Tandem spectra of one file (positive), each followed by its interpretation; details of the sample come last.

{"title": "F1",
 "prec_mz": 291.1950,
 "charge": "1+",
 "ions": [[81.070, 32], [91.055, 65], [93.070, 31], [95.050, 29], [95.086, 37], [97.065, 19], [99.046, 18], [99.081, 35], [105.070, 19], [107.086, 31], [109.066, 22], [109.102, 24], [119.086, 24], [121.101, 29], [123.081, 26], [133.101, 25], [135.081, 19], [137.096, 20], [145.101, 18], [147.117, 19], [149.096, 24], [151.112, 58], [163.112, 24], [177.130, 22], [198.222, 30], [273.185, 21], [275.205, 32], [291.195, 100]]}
Assigned ions: 151.112 C10H15O+, 107.086 C8H11+, 99.081 C6H11O+, 95.086 C7H11+, 91.055 C7H7+, 81.070 C6H9+. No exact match. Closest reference: FA 18:4;O ([M+H-H2O]+ 275.2006), shifted by +15.9949 (+O). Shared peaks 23, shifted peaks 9. Ion formula C18H27O3+. The link is tentative. tR 303 s.

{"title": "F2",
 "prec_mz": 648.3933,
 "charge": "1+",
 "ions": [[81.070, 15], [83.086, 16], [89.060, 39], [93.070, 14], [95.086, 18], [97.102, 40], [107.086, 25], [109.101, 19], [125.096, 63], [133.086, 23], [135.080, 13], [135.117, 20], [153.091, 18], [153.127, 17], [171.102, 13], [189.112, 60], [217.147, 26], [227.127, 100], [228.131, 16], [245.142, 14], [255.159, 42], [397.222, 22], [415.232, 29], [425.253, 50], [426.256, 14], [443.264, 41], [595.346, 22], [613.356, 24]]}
Main product ions: 443.264 C23H39O8+, 425.253 C23H37O7+, 255.159 C14H23O4+, 227.127 C12H19O4+, 189.112 C9H17O4+, 97.102 C7H13+. Ion formula C32H58NO12+; adduct and structure open. Confidence 0.97. tR 305 s.

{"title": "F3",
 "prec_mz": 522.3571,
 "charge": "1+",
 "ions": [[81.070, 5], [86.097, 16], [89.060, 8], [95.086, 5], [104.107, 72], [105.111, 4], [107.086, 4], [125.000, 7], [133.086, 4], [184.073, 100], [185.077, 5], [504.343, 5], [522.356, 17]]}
Fragments: 184.073 C5H15NO4P+, 104.107 C5H14NO+, 86.097 C5H12N+. lysophosphatidylcholine; LPC 18:1; C26H52NO7P; [M+H]+. tR 317 s.

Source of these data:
Listed for the study as a whole: Homo sapiens, environmental samples
MS platform: Orbitrap (Q-Exactive)
Study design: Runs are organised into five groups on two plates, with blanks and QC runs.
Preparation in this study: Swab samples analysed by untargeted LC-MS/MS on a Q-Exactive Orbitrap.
Material: swab
Repository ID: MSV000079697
